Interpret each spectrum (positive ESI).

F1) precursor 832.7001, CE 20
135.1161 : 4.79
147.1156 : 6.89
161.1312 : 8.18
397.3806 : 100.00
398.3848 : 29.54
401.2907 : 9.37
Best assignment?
C51H90O7, seen as [M+NH4]+. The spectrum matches Sitoindoside I, CCCCCCCCCCCCCCCC(=O)OCC1OC(OC2CCC3(C)C(=CCC4C3CCC3(C)C(C(C)CCC(CC)C(C)C)CCC43)C2)C(O)C(O)C1O (MSI level 2). Chain, branch and double-bond positions are not determined. It comes off at 6.4 min.

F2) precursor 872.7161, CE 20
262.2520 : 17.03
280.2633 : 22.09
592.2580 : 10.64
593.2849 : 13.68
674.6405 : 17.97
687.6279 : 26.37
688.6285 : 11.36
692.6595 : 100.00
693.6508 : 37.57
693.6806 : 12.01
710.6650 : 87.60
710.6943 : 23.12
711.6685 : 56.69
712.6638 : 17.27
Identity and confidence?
Likely formula C50H97NO10 ([M+H]+, ion C50H98NO10+). Confidence 0.95. It comes off at 5.9 min.

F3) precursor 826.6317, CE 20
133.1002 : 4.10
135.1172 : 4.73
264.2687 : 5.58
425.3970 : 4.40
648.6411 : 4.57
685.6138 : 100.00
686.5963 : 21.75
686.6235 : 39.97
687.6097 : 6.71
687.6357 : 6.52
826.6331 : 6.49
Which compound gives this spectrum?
Fragments are those of a phosphatidylethanolamine. Mass fits PE 42:3, C47H88NO8P, as [M+H]+. It comes off at 5.9 min.

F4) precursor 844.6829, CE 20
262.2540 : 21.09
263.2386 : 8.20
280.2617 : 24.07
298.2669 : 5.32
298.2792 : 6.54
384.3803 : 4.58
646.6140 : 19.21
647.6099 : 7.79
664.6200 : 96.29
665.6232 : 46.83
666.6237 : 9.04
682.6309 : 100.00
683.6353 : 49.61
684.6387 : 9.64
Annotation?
Likely formula C48H93NO10 ([M+H]+, ion C48H94NO10+). Likely class: Sphingolipids. Confidence 0.97. It comes off at 5.5 min.

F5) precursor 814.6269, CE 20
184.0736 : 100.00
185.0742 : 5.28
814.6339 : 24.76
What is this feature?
PC 38:2, C46H88NO8P, [M+H]+; phosphatidylcholine by its class-specific fragments. Sum composition; the individual chains are not resolved. It comes off at 5.1 min.

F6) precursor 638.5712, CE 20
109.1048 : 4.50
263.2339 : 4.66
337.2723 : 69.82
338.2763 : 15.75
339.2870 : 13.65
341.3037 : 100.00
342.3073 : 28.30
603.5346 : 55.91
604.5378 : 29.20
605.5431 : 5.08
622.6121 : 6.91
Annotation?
Level 3: DG 18:0_18:2 | C39H72O5 | [M+NH4]+. It comes off at 5.8 min.

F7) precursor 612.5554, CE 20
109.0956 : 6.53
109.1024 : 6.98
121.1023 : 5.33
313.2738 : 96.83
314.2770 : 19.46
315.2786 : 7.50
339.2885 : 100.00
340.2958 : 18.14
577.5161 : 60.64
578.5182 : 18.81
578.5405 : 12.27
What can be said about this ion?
Head-group and chain ions give diacylglycerol: DG 16:0_18:1, C37H70O5, [M+NH4]+. It comes off at 5.6 min.

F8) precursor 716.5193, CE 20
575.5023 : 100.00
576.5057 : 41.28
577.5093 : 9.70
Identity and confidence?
Lipid: PE 34:2 (C39H74NO8P, [M+H]+). Sum composition; the individual chains are not resolved. It comes off at 4.3 min.

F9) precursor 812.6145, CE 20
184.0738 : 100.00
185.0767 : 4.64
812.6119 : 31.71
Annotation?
Likely formula C46H86NO8P ([M+H]+, ion C46H87NO8P+). Likely class: Glycerophospholipids. Confidence 0.99. It comes off at 4.7 min.

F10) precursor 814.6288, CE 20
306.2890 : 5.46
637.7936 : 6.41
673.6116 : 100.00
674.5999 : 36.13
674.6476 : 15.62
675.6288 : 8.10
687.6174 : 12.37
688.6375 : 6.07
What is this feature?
[M+H]+ of PE 41:2, C46H88NO8P (rule-based lipid annotation). It comes off at 6.0 min.

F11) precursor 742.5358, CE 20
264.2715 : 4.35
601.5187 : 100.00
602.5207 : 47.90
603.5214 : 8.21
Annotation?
Level 3: PE 36:3 | C41H76NO8P | [M+H]+. Sum composition; the individual chains are not resolved. It comes off at 4.4 min.

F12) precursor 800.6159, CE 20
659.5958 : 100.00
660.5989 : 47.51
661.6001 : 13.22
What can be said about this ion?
Level 3: PE 40:2 | C45H86NO8P | [M+H]+. It comes off at 5.7 min.

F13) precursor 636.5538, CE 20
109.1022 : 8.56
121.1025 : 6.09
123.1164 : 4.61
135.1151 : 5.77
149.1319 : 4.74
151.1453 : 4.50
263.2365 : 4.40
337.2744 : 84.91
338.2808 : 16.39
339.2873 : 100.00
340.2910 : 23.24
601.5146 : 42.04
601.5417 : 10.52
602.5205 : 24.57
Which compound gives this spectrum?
DG 18:1_18:2, C39H70O5, [M+NH4]+; diacylglycerol by its class-specific fragments. It comes off at 5.3 min.

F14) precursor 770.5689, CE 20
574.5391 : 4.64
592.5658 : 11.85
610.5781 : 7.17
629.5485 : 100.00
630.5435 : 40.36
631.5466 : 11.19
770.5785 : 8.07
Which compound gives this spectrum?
PE 38:3, C43H80NO8P, [M+H]+; phosphatidylethanolamine by its class-specific fragments. It comes off at 4.8 min.

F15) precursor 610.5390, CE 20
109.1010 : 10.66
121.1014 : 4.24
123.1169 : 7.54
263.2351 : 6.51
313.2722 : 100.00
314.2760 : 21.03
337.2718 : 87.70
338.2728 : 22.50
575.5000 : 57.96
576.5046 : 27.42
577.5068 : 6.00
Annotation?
Level 3: DG 16:0_18:2 | C37H68O5 | [M+NH4]+. Double-bond positions are not determined. It comes off at 5.2 min.

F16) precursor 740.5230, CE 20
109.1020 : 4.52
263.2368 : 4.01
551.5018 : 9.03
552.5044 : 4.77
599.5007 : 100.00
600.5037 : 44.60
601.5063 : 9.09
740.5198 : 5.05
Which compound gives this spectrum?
Lipid: PE 36:4 (C41H74NO8P, [M+H]+). Only the total of carbons and double bonds is known. It comes off at 4.1 min.

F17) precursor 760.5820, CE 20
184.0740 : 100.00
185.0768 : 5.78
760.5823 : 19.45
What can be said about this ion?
Likely formula C42H82NO8P ([M+H]+, ion C42H83NO8P+). Likely class: Glycerophospholipids. Confidence 0.96. It comes off at 4.5 min.

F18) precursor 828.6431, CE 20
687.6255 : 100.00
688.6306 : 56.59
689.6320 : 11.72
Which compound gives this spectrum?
phosphatidylethanolamine; PE 42:2; C47H90NO8P; [M+H]+. It comes off at 6.2 min.

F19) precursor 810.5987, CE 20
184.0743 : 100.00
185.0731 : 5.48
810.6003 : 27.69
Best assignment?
Fragments are those of a phosphatidylcholine. Mass fits PC 38:4, C46H84NO8P, as [M+H]+. Sum composition; the individual chains are not resolved. It comes off at 4.4 min.

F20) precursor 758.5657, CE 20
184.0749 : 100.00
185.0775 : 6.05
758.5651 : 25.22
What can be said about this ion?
Level 3: PC 34:2 | C42H80NO8P | [M+H]+. It comes off at 4.2 min.

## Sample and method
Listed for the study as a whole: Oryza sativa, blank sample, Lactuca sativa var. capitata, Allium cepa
Acquired on: Waters Xevo G2 Q-Tof
Run details: cultivar: Superior corn; tissue: leaf, stem; organism: Zea mays subsp. Mays; growth med: soil (promix and vermiculite)
Dataset: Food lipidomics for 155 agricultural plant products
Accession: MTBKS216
